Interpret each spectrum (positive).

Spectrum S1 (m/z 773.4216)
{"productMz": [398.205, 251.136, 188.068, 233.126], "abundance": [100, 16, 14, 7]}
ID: Composition C40H58N6NaO8+; not identified further. Eluted at 2.6 min.
Annotated peaks: m/z 233.126 C11H18N2NaO2+; m/z 188.068 C9H11NNaO2+

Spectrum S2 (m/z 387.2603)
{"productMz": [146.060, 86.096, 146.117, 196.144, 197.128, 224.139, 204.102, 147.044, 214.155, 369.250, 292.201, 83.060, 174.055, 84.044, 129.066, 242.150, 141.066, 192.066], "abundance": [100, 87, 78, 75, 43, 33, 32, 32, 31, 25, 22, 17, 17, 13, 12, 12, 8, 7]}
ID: C18H35N4O5+; most likely C18H34N4O5 as [M+H]+. No structure assigned. Eluted at 2.7 min.
Annotated peaks: m/z 369.250 C18H33N4O4+; m/z 292.201 C16H26N3O2+; m/z 242.150 C11H20N3O3+; m/z 224.139 C11H18N3O2+; m/z 214.155 C10H20N3O2+; m/z 204.102 C12H14NO2+; m/z 197.128 C10H17N2O2+; m/z 196.144 C10H18N3O+; m/z 192.066 C10H10NO3+; m/z 174.055 C10H8NO2+; m/z 147.044 C9H7O2+; m/z 146.117 C7H16NO2+; m/z 146.060 C9H8NO+; m/z 141.066 C6H9N2O2+; m/z 129.066 C5H9N2O2+; m/z 86.096 C5H12N+; m/z 84.044 C4H6NO+; m/z 83.060 C4H7N2+

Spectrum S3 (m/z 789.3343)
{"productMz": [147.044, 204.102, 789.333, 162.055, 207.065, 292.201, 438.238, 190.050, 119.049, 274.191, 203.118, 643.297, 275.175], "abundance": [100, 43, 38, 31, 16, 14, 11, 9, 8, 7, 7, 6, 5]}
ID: Not annotated. Eluted at 2.6 min.

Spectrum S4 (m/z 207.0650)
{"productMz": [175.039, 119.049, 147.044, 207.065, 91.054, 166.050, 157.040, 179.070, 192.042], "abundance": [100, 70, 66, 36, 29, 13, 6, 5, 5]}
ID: Composition C11H11O4+; not identified further. Class: Cinnamic acids and derivatives. Possibly formed in the source. Eluted at 2.8 min.
Annotated peaks: m/z 207.065 C11H11O4+ precursor; m/z 179.070 C10H11O3+; m/z 175.039 C10H7O3+; m/z 147.044 C9H7O2+; m/z 119.049 C8H7O+; m/z 91.054 C7H7+

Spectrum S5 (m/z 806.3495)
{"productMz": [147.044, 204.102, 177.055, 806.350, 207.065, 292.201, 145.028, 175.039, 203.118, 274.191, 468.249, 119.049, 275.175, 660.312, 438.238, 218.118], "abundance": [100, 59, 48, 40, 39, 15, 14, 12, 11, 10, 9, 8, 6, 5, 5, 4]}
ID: C42H52N3O13+; most likely C42H51N3O13 as [M+H]+. No structure assigned. Eluted at 2.8 min.
Annotated peaks: m/z 806.350 C42H52N3O13+ precursor; m/z 660.312 C33H46N3O11+; m/z 468.249 C26H34N3O5+; m/z 438.238 C25H32N3O4+; m/z 292.201 C16H26N3O2+; m/z 275.175 C16H23N2O2+; m/z 274.191 C16H24N3O+; m/z 218.118 C13H16NO2+; m/z 207.065 C11H11O4+; m/z 204.102 C12H14NO2+; m/z 203.118 C12H15N2O+; m/z 177.055 C10H9O3+; m/z 175.039 C10H7O3+; m/z 147.044 C9H7O2+; m/z 145.028 C9H5O2+; m/z 119.049 C8H7O+

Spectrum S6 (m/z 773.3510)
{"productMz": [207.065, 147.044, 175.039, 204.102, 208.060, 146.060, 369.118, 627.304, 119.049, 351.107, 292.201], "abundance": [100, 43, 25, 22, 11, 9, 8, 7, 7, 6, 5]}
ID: Unknown. Eluted at 2.8 min.

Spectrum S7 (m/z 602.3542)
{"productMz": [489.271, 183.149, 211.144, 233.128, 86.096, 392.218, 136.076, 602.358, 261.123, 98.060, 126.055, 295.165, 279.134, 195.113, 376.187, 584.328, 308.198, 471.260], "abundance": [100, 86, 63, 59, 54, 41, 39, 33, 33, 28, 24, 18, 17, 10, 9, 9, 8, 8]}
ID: C31H48N5O7+; most likely C31H47N5O7 as [M+H]+. No structure assigned. Class: Polypeptides. Eluted at 2.8 min.
Annotated peaks: m/z 602.358 C31H48N5O7+ precursor; m/z 489.271 C25H37N4O6+; m/z 471.260 C25H35N4O5+; m/z 392.218 C20H30N3O5+; m/z 376.187 C19H26N3O5+; m/z 308.198 C16H26N3O3+; m/z 295.165 C15H23N2O4+; m/z 279.134 C14H19N2O4+; m/z 261.123 C14H17N2O3+; m/z 233.128 C13H17N2O2+; m/z 211.144 C11H19N2O2+; m/z 195.113 C10H15N2O2+; m/z 183.149 C10H19N2O+; m/z 136.076 C8H10NO+; m/z 126.055 C6H8NO2+; m/z 98.060 C5H8NO+; m/z 86.096 C5H12N+

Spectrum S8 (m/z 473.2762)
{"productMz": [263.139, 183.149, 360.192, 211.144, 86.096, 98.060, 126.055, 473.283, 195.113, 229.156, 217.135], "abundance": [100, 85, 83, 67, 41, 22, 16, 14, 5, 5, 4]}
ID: C25H37N4O5+; most likely C25H36N4O5 as [M+H]+. No structure assigned. Class: Polypeptides. Eluted at 2.7 min.
Structure candidates for C25H36N4O5 [M+H]+, most likely first: CCC(C)C(N)C(=O)N1CCCC1C(=O)N1CCCC1C(=O)NC(Cc1ccccc1)C(=O)O (in silico) 0.10; CC(C)CC(N)C(=O)N1CCCC1C(=O)N1CCCC1C(=O)NC(Cc1ccccc1)C(=O)O (in silico) 0.08; none of these 0.82
Annotated peaks: m/z 360.192 C19H26N3O4+; m/z 263.139 C14H19N2O3+; m/z 229.156 C11H21N2O3+; m/z 211.144 C11H19N2O2+; m/z 195.113 C10H15N2O2+; m/z 183.149 C10H19N2O+; m/z 126.055 C6H8NO2+; m/z 98.060 C5H8NO+; m/z 86.096 C5H12N+

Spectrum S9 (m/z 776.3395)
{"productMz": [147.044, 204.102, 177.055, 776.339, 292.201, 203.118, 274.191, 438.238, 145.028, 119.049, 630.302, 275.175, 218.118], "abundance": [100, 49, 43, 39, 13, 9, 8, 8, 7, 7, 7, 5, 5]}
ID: C41H50N3O12+; most likely C41H49N3O12 as [M+H]+. No structure assigned. Eluted at 2.8 min.
Annotated peaks: m/z 776.339 C41H50N3O12+ precursor; m/z 630.302 C32H44N3O10+; m/z 438.238 C25H32N3O4+; m/z 292.201 C16H26N3O2+; m/z 275.175 C16H23N2O2+; m/z 274.191 C16H24N3O+; m/z 218.118 C13H16NO2+; m/z 204.102 C12H14NO2+; m/z 203.118 C12H15N2O+; m/z 177.055 C10H9O3+; m/z 147.044 C9H7O2+; m/z 145.028 C9H5O2+; m/z 119.049 C8H7O+

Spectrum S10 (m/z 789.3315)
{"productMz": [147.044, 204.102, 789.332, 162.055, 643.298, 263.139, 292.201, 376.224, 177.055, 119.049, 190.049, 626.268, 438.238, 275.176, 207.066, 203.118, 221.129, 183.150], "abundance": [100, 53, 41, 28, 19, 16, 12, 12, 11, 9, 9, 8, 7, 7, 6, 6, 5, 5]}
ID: Unknown. Eluted at 2.7 min.

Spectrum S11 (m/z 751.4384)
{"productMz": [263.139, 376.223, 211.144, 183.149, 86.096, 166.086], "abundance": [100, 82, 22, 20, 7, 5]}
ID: Composition C40H59N6O8+; not identified further. Eluted at 2.6 min.
Annotated peaks: m/z 376.223 C20H30N3O4+; m/z 263.139 C14H19N2O3+; m/z 211.144 C11H19N2O2+; m/z 183.149 C10H19N2O+; m/z 166.086 C9H12NO2+; m/z 86.096 C5H12N+

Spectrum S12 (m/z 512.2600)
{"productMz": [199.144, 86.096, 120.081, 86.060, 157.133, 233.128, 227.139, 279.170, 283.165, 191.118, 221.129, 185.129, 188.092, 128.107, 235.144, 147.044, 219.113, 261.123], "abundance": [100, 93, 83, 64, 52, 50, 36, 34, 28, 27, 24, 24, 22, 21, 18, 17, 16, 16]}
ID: C24H38N3O9+; most likely C24H37N3O9 as [M+H]+. No structure assigned. Eluted at 2.6 min.
Annotated peaks: m/z 283.165 C14H23N2O4+; m/z 279.170 C15H23N2O3+; m/z 261.123 C14H17N2O3+; m/z 235.144 C13H19N2O2+; m/z 233.128 C13H17N2O2+; m/z 227.139 C11H19N2O3+; m/z 221.129 C12H17N2O2+; m/z 219.113 C12H15N2O2+; m/z 199.144 C10H19N2O2+; m/z 191.118 C11H15N2O+; m/z 188.092 C8H14NO4+; m/z 185.129 C9H17N2O2+; m/z 157.133 C8H17N2O+; m/z 147.044 C9H7O2+; m/z 128.107 C7H14NO+; m/z 120.081 C8H10N+; m/z 86.096 C5H12N+; m/z 86.060 C4H8NO+

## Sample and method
Species: Zea mays, Bacillus subtilis
Acquired on: Q-Exactive
Preparation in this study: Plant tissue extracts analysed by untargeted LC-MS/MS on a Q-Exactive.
This injection: material: seed; time: time point T3
Data set: Corn Time Laps II
